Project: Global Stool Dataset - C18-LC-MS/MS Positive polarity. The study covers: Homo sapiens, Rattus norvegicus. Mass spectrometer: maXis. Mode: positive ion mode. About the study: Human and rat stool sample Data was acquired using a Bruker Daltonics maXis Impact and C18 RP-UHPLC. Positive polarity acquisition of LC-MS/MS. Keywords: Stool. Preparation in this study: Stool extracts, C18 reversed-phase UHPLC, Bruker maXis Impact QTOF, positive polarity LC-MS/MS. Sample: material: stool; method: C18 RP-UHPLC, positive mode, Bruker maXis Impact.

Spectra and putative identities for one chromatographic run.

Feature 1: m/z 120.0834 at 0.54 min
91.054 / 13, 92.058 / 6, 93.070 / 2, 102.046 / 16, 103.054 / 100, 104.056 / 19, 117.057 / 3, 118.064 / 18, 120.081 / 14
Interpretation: Composition C8H10N+; not identified further. (p = 0.92).
Peaks: 91.054 C7H7+ loss of CH3N | 103.054 C8H7+ loss of NH3 | 120.081 C8H10N+ (precursor)

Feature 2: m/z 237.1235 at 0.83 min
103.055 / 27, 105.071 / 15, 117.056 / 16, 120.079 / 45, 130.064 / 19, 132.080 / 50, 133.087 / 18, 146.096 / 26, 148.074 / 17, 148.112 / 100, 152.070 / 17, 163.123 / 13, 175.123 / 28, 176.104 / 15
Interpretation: C12H17N2O3+; most likely C12H16N2O3 as [M+H]+. No structure assigned. (p = 0.72).
Peaks: 103.055 C8H7+ | 105.071 C8H9+ | 120.079 C8H10N+ | 130.064 C9H8N+ | 132.080 C9H10N+ | 146.096 C10H12N+ loss of C2H5NO3 | 148.074 C9H10NO+ loss of C3H7NO2 | 148.112 C10H14N+ loss of C2H3NO3 | 152.070 C8H10NO2+ loss of C4H7NO | 163.123 C10H15N2+ loss of C2H2O3 | 175.123 C11H15N2+ loss of CH2O3

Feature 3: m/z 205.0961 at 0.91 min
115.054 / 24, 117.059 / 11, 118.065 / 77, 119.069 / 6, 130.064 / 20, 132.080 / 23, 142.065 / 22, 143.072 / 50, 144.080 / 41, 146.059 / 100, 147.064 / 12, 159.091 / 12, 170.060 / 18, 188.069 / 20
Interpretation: Tryptophan, C11H12N2O2, [M+H]+, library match (level 2). SMILES NC(Cc1c[nH]c2ccccc12)C(=O)O. Belongs to Organoheterocyclic compounds > Indoles and derivatives.
Peaks: 115.054 C9H7+ loss of C2H6N2O2 | 118.065 C8H8N+ loss of C3H5NO2 | 130.064 C9H8N+ indolylmethyl (quinolinium) | 132.080 C9H10N+ loss of C2H3NO2 | 142.065 C10H8N+ loss of CH5NO2 | 144.080 C10H10N+ loss of CH3NO2 | 146.059 C9H8NO+ loss of C2H5NO | 159.091 C10H11N2+ tryptophan immonium | 170.060 C11H8NO+ loss of H2O + NH3 | 188.069 C11H10NO2+ loss of NH3

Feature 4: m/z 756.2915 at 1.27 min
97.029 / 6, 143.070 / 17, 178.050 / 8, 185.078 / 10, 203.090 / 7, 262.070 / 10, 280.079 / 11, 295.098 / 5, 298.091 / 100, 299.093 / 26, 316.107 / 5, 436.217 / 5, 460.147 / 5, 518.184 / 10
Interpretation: No annotation.

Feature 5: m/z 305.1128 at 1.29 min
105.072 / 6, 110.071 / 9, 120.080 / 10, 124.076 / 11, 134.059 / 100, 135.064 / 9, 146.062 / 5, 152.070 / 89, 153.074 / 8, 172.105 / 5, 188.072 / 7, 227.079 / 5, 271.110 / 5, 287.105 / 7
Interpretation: C15H17N2O5+; most likely C15H16N2O5 as [M+H]+. No structure assigned. Class: Pyridines and derivatives. (p = 0.90).
Peaks: 120.080 C8H10N+ | 124.076 C7H10NO+ | 134.059 C8H8NO+ | 152.070 C8H10NO2+ | 188.072 C11H10NO2+ | 227.079 C13H11N2O2+ loss of C2H6O3

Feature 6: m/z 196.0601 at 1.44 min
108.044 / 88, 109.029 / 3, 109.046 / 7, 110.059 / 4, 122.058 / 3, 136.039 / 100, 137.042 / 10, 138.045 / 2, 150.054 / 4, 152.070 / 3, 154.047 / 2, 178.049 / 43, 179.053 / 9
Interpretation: Level 3: C9H9NO4 | [M+H]+ | N-Acetyl Mesalazine or isomer | c1cc(O)c(C(=O)O)cc1NC(C)=O.
Peaks: 108.044 C6H6NO+ loss of C3H4O3 | 110.059 C6H8NO+ loss of C3H2O3 | 136.039 C7H6NO2+ loss of C2H4O2 | 150.054 C8H8NO2+ loss of CH2O2 | 152.070 C8H10NO2+ loss of CO2 | 178.049 C9H8NO3+ loss of H2O

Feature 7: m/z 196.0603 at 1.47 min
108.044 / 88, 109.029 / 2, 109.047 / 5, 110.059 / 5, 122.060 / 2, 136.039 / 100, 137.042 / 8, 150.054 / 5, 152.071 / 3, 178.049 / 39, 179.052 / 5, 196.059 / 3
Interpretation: [M+H]+ of N-Acetyl Mesalazine (C9H9NO4); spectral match. CC(=O)Nc1ccc(O)c(C(=O)O)c1.
Peaks: 108.044 C6H6NO+ loss of C3H4O3 | 110.059 C6H8NO+ loss of C3H2O3 | 136.039 C7H6NO2+ loss of C2H4O2 | 150.054 C8H8NO2+ loss of CH2O2 | 152.071 C8H10NO2+ loss of CO2 | 178.049 C9H8NO3+ loss of H2O | 196.059 C9H10NO4+ (precursor)

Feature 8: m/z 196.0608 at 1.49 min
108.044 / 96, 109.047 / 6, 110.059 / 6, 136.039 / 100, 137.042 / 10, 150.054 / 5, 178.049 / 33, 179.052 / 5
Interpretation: Formula C9H9NO4, ion [M+H]+. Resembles N-Acetyl Mesalazine (CC(=O)Nc1ccc(O)c(C(=O)O)c1) but not peak for peak; possibly an isomer. Belongs to Benzene and substituted derivatives.
Peaks: 108.044 C6H6NO+ loss of C3H4O3 | 110.059 C6H8NO+ loss of C3H2O3 | 136.039 C7H6NO2+ loss of C2H4O2 | 150.054 C8H8NO2+ loss of CH2O2 | 178.049 C9H8NO3+ loss of H2O

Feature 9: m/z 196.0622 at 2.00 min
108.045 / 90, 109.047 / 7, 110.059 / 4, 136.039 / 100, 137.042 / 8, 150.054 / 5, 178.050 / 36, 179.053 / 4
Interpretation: Formula C9H9NO4, ion [M+H]+. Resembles N-Acetyl Mesalazine (CC(=O)Nc1ccc(O)c(C(=O)O)c1) but not peak for peak; possibly an isomer.
Peaks: 108.045 C6H6NO+ loss of C3H4O3 | 110.059 C6H8NO+ loss of C3H2O3 | 136.039 C7H6NO2+ loss of C2H4O2 | 150.054 C8H8NO2+ loss of CH2O2 | 178.050 C9H8NO3+ loss of H2O

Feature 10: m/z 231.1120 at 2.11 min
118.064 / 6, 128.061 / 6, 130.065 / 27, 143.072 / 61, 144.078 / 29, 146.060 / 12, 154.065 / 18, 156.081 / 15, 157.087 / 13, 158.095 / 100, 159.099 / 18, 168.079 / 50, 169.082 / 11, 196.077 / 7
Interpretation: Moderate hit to Tetrahydroharman-3-carboxylic acid, CC1NC(C(=O)O)Cc2c1[nH]c1ccccc21; C13H14N2O2 as [M+H]+. The formula is firmer than the structure.
Peaks: 118.064 C8H8N+ | 130.065 C9H8N+ | 146.060 C9H8NO+ loss of C4H7NO | 154.065 C11H8N+ loss of C2H7NO2 | 156.081 C11H10N+ loss of C2H5NO2 | 158.095 C11H12N+ loss of C2H3NO2 | 168.079 C12H10N+ loss of CH5NO2

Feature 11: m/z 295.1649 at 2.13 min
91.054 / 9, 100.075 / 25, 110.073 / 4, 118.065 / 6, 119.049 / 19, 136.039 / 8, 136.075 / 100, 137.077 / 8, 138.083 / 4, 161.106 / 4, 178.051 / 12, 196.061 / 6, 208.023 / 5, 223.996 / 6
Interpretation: C15H23N2O4+; most likely C15H22N2O4 as [M+H]+. No structure assigned. Class: Carboxylic acids and derivatives. (p = 0.96).
Structure candidates for C15H22N2O4 [M+H]+, most likely first: 0.08 H-Tyr-Leu-OH, CC(C)CC(NC(=O)C(N)Cc1ccc(O)cc1)C(=O)O | 0.04 H-Tyr-Ile-OH, CCC(C)C(NC(=O)C(N)Cc1ccc(O)cc1)C(=O)O | 0.88 something else
Peaks: 91.054 C7H7+ | 100.075 C5H10NO+ | 118.065 C8H8N+ | 119.049 C8H7O+ | 136.039 C7H6NO2+ | 136.075 C8H10NO+ | 178.051 C9H8NO3+ | 196.061 C9H10NO4+ loss of C6H13N

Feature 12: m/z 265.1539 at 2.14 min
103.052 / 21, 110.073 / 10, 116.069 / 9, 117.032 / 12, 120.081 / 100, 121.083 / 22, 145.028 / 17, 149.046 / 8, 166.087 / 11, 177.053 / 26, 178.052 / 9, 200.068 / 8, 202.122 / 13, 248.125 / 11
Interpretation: Tentative composition C14H21N2O3+. Class: Carboxylic acids and derivatives. (p = 0.52).
Structure candidates for C14H20N2O3 [M+H]+, most likely first: 0.11 2-(butylcarbamoylamino)-3-phenylpropanoic acid, CCCCNC(=O)NC(Cc1ccccc1)C(=O)O | 0.89 something else
Peaks: 103.052 C8H7+ | 116.069 C5H10NO2+ | 117.032 C8H5O+ | 120.081 C8H10N+ | 145.028 C9H5O2+ | 166.087 C9H12NO2+ loss of C5H9NO | 177.053 C10H9O3+ loss of C4H12N2 | 202.122 C13H16NO+ loss of CH5NO2

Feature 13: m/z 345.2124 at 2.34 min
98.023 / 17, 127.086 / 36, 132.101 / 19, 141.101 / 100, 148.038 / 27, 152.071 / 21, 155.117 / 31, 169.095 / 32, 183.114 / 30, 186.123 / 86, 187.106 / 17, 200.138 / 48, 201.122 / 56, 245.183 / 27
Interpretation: C15H29N4O5+; most likely C15H28N4O5 as [M+H]+. No structure assigned. (p = 0.95).
Peaks: 98.023 C4H4NO2+ | 127.086 C6H11N2O+ | 132.101 C6H14NO2+ | 141.101 C7H13N2O+ | 148.038 C8H6NO2+ | 152.071 C8H10NO2+ | 155.117 C8H15N2O+ | 169.095 C8H13N2O2+ | 183.114 C9H15N2O2+ | 186.123 C8H16N3O2+ | 187.106 C8H15N2O3+ | 200.138 C9H18N3O2+ | 201.122 C9H17N2O3+ | 245.183 C12H25N2O3+

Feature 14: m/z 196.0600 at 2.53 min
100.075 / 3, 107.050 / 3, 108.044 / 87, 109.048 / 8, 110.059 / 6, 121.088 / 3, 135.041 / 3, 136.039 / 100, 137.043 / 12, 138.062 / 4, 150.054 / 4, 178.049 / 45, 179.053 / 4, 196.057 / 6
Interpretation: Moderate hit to N-Acetyl Mesalazine, c1c(NC(C)=O)ccc(O)c1C(=O)O; C9H9NO4 as [M+H]+. The formula is firmer than the structure. Class: Benzenoids / Benzene and substituted derivatives.
Peaks: 108.044 C6H6NO+ loss of C3H4O3 | 110.059 C6H8NO+ loss of C3H2O3 | 136.039 C7H6NO2+ loss of C2H4O2 | 150.054 C8H8NO2+ loss of CH2O2 | 178.049 C9H8NO3+ loss of H2O

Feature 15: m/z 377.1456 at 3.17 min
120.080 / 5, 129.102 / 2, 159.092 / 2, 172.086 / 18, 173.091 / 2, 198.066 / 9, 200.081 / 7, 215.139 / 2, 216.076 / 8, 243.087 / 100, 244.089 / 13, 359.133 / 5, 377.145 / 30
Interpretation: Formula C17H20N4O6, ion [M+H]+. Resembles Riboflavin (Cc1cc2nc3c(=O)[nH]c(=O)nc-3n(CC(O)C(O)C(O)CO)c2cc1C) but not peak for peak; possibly an isomer. (Organoheterocyclic compounds > Pteridines and derivatives).
Peaks: 172.086 C10H10N3+ | 198.066 C11H8N3O+ | 200.081 C11H10N3O+ | 359.133 C17H19N4O5+ loss of H2O | 377.145 C17H21N4O6+ (precursor)

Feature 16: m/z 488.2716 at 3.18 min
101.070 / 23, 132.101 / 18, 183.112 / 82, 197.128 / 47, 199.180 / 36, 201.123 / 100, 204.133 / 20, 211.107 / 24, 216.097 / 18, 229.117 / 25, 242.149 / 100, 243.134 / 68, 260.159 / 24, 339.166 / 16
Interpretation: C21H38N5O8+; most likely C21H37N5O8 as [M+H]+. No structure assigned. (p = 0.96).
Peaks: 101.070 C4H9N2O+ | 132.101 C6H14NO2+ | 183.112 C9H15N2O2+ | 197.128 C10H17N2O2+ | 199.180 C11H23N2O+ | 201.123 C9H17N2O3+ | 204.133 C8H18N3O3+ | 211.107 C10H15N2O3+ | 216.097 C8H14N3O4+ | 229.117 C10H17N2O4+ | 242.149 C11H20N3O3+ | 243.134 C11H19N2O4+ | 260.159 C11H22N3O4+

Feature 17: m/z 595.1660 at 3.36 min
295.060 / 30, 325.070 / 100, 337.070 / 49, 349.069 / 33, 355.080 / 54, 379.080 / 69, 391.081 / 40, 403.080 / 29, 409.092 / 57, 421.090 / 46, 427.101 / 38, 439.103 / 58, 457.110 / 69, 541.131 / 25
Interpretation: [M+H]+ of Vicenin 2 (C27H30O15); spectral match. C(O)C1OC(c2c(O)c(C3OC(CO)C(O)C(O)C3O)c3oc(-c4ccc(O)cc4)cc(=O)c3c2O)C(O)C(O)C1O Could also be 5,7-dihydroxy-3-(4-hydroxyphenyl)-6,8-bis[3,4,5-trihydroxy-6-(hydroxymethyl)oxan-2-yl]chromen-4-one (O=c1c(-c2ccc(O)cc2)coc2c(C3OC(CO)C(O)C(O)C3O)c(O)c(C3OC(CO)C(O)C(O)C3O)c(O)c12). Class: Phenylpropanoids and polyketides > Flavonoids.
Peaks: 295.060 C17H11O5+ | 325.070 C18H13O6+ | 337.070 C19H13O6+ | 355.080 C19H15O7+ | 427.101 C22H19O9+ | 439.103 C16H23O14+ | 457.110 C23H21O10+ | 541.131 C27H25O12+ loss of 3 H2O

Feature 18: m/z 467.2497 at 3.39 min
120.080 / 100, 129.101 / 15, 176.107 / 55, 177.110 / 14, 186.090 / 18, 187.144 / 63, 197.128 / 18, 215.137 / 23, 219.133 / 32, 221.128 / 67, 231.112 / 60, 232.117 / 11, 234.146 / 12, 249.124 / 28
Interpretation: C22H35N4O7+; most likely C22H34N4O7 as [M+H]+. No structure assigned. Class: Polypeptides. (p = 0.90).
Structure candidates for C22H34N4O7 [M+H]+, most likely first: 0.06 CC(C)CC(NC(=O)C(NC(=O)C(N)Cc1ccccc1)C(C)O)C(=O)NC(CO)C(=O)O (in silico) | 0.04 CCC(C)C(NC(=O)C(NC(=O)C(N)Cc1ccccc1)C(C)O)C(=O)NC(CO)C(=O)O (in silico) | 0.90 something else
Peaks: 120.080 C8H10N+ | 129.101 C6H13N2O+ | 176.107 C11H14NO+ | 186.090 C12H12NO+ | 187.144 C9H19N2O2+ | 197.128 C10H17N2O2+ | 215.137 C10H19N2O3+ | 219.133 C9H19N2O4+ | 221.128 C12H17N2O2+ | 231.112 C13H15N2O2+

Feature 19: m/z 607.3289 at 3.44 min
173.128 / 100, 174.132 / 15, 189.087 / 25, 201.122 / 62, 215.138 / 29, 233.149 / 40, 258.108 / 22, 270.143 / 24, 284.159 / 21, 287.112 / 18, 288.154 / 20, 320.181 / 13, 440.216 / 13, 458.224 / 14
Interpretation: C25H47N6O11+; most likely C25H46N6O11 as [M+H]+. No structure assigned. Class: Carboxylic acids and derivatives. (p = 0.98).
Peaks: 173.128 C8H17N2O2+ | 201.122 C9H17N2O3+ | 215.138 C10H19N2O3+ | 258.108 C10H16N3O5+ | 270.143 C12H20N3O4+ | 284.159 C13H22N3O4+ | 288.154 C12H22N3O5+ | 320.181 C13H26N3O6+

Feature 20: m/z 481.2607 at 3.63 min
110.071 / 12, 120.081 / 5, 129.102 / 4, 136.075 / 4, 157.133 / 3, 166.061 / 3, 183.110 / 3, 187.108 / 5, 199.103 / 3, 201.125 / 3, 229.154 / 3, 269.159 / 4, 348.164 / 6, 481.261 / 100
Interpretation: Not annotated.

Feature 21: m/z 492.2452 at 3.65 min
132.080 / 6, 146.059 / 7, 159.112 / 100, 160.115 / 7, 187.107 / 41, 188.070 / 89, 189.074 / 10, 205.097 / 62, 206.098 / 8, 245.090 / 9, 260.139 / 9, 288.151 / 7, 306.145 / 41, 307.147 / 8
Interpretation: C23H34N5O7+; most likely C23H33N5O7 as [M+H]+. No structure assigned. (p = 0.97).
Structure candidates for C23H33N5O7 [M+H]+, most likely first: 0.18 CC(C)C(NC(=O)C(N)CO)C(=O)NC(C(=O)NC(Cc1c[nH]c2ccccc12)C(=O)O)C(C)O (in silico) | 0.82 something else
Peaks: 132.080 C9H10N+ | 146.059 C9H8NO+ | 159.112 C7H15N2O2+ | 187.107 C8H15N2O3+ | 188.070 C11H10NO2+ | 205.097 C11H13N2O2+ | 245.090 C13H13N2O3+ | 260.139 C14H18N3O2+ | 288.151 C7H22N5O7+

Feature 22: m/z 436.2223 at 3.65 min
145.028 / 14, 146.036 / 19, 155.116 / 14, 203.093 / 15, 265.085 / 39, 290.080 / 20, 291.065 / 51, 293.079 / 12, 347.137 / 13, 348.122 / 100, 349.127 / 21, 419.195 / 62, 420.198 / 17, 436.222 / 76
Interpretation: C25H30N3O4+; most likely C25H29N3O4 as [M+H]+. No structure assigned. (p = 0.97).
Structure candidates for C25H29N3O4 [M+H]+, most likely first: 0.28 Cadabicine, O=C1C=Cc2ccc(O)c(c2)Oc2ccc(cc2)C=CC(=O)NCCCNCCCCN1 | 0.08 O=C1C=Cc2ccc(cc2)Oc2cc(ccc2O)C=CC(=O)NCCCNCCCCN1 (in silico) | 0.64 something else
Peaks: 145.028 C9H5O2+ | 155.116 C8H15N2O+ | 265.085 C17H13O3+ | 290.080 C18H12NO3+ | 291.065 C18H11O4+ | 293.079 C18H13O4+ | 347.137 C21H19N2O3+ loss of C4H11NO | 348.122 C21H18NO4+ loss of C4H12N2 | 419.195 C25H27N2O4+ loss of NH3 | 436.222 C25H30N3O4+ (precursor)

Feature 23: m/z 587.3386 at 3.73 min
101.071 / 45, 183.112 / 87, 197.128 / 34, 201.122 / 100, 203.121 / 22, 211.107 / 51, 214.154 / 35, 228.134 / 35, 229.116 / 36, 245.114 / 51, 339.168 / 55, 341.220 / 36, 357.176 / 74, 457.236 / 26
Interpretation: C26H47N6O9+; most likely C26H46N6O9 as [M+H]+. No structure assigned. Class: Carboxylic acids and derivatives. (p = 0.95).
Peaks: 101.071 C4H9N2O+ | 183.112 C9H15N2O2+ | 197.128 C10H17N2O2+ | 201.122 C9H17N2O3+ | 211.107 C10H15N2O3+ | 214.154 C10H20N3O2+ | 228.134 C10H18N3O3+ | 339.168 C15H23N4O5+ | 341.220 C16H29N4O4+ | 357.176 C15H25N4O6+ | 457.236 C19H33N6O7+

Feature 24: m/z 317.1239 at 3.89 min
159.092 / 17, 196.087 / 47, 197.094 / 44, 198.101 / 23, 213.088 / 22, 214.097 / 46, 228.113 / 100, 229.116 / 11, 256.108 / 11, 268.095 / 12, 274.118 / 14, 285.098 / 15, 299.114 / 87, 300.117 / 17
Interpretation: C15H17N4O4+; most likely C15H16N4O4 as [M+H]+. No structure assigned. (p = 0.97).
Peaks: 159.092 C10H11N2+ | 196.087 C12H10N3+ | 198.101 C12H12N3+ | 214.097 C12H12N3O+ | 228.113 C13H14N3O+ loss of C2H3NO3 | 256.108 C14H14N3O2+ loss of CH3NO2 | 274.118 C14H16N3O3+ loss of HNCO | 285.098 C14H13N4O3+ loss of CH4O | 299.114 C15H15N4O3+ loss of H2O

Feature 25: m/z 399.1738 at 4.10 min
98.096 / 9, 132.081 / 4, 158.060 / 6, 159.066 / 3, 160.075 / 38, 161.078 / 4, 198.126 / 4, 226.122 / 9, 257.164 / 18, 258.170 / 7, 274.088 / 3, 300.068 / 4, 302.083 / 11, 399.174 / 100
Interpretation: C22H27N2O3S+; most likely C22H26N2O3S as [M+H]+. No structure assigned. (p = 0.94).
Peaks: 98.096 C6H12N+ | 132.081 C9H10N+ | 158.060 C10H8NO+ | 160.075 C10H10NO+ | 198.126 C14H16N+ | 226.122 C15H16NO+ | 257.164 C16H21N2O+ | 274.088 C15H16NO2S+ | 300.068 C16H14NO3S+ loss of C6H13N | 302.083 C16H16NO3S+ loss of C6H11N | 399.174 C22H27N2O3S+ (precursor)

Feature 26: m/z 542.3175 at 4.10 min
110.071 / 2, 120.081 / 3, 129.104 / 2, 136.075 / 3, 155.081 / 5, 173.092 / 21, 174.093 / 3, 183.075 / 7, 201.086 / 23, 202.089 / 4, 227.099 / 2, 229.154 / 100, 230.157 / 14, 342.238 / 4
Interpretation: C25H44N5O8+; most likely C25H43N5O8 as [M+H]+. No structure assigned. Class: Polypeptides. (p = 0.96).
Peaks: 155.081 C7H11N2O2+ | 173.092 C7H13N2O3+ | 201.086 C8H13N2O4+ | 229.154 C11H21N2O3+

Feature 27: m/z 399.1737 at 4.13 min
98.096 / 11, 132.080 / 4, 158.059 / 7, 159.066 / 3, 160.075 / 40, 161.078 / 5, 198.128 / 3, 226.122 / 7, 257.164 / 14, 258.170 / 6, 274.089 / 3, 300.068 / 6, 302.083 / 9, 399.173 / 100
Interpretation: C22H27N2O3S+; most likely C22H26N2O3S as [M+H]+. No structure assigned. (p = 0.93).
Peaks: 98.096 C6H12N+ | 132.080 C9H10N+ | 158.059 C10H8NO+ | 160.075 C10H10NO+ | 198.128 C14H16N+ | 226.122 C15H16NO+ | 257.164 C16H21N2O+ | 274.089 C15H16NO2S+ | 300.068 C16H14NO3S+ loss of C6H13N | 302.083 C16H16NO3S+ loss of C6H11N | 399.173 C22H27N2O3S+ (precursor)

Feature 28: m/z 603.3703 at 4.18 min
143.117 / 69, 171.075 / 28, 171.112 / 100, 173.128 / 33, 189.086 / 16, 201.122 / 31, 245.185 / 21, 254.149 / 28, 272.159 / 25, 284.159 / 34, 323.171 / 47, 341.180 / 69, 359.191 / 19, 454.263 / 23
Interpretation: C27H51N6O9+; most likely C27H50N6O9 as [M+H]+. No structure assigned. Class: Carboxylic acids and derivatives. (p = 0.97).
Peaks: 143.117 C7H15N2O+ | 171.075 C7H11N2O3+ | 171.112 C8H15N2O2+ | 173.128 C8H17N2O2+ | 201.122 C9H17N2O3+ | 245.185 C12H25N2O3+ | 254.149 C12H20N3O3+ | 272.159 C12H22N3O4+ | 284.159 C13H22N3O4+ | 359.191 C15H27N4O6+ | 454.263 C21H36N5O6+

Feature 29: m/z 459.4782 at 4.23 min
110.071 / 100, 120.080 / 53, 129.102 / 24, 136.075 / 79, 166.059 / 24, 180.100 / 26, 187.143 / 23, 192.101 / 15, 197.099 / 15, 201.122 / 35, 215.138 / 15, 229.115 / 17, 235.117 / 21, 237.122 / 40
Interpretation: Unknown.

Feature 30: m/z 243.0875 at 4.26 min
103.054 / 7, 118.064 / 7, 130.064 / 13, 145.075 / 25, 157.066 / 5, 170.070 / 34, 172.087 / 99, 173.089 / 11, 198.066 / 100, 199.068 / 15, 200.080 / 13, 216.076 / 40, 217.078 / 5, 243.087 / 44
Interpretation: lumichrome, C12H10N4O2, [M+H]+, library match (level 2). SMILES Cc1cc2nc3nc(O)nc(O)c3nc2cc1C. (Pteridines and derivatives).
Peaks: 103.054 C8H7+ | 118.064 C8H8N+ | 130.064 C9H8N+ | 145.075 C9H9N2+ loss of C3H2N2O2 | 170.070 C10H8N3+ loss of C2H3NO2 | 172.087 C10H10N3+ loss of C2HNO2 | 198.066 C11H8N3O+ loss of CH3NO | 200.080 C11H10N3O+ loss of HNCO | 216.076 C11H10N3O2+ loss of HCN | 243.087 C12H11N4O2+ (precursor)

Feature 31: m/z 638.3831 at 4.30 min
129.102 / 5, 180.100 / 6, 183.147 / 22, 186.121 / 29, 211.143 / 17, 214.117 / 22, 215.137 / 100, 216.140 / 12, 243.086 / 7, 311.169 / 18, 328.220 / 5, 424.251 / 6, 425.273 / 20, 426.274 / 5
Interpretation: C30H52N7O8+; most likely C30H51N7O8 as [M+H]+. No structure assigned. Class: Polypeptides. (p = 0.90).
Peaks: 129.102 C6H13N2O+ | 211.143 C11H19N2O2+ | 214.117 C9H16N3O3+ | 215.137 C10H19N2O3+

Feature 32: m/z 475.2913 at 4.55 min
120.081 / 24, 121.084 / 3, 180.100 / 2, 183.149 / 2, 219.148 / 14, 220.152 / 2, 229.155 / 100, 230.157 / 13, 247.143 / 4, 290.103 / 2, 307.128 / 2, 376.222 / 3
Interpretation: Composition C25H39N4O5+; not identified further. (p = 1.00).
Peaks: 120.081 C8H10N+ | 219.148 C13H19N2O+ | 229.155 C11H21N2O3+ | 247.143 C14H19N2O2+

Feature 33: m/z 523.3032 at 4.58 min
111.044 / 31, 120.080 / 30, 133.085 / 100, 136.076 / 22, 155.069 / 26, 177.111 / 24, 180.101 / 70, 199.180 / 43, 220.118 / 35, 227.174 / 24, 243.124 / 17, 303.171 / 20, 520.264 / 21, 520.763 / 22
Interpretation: Unknown.
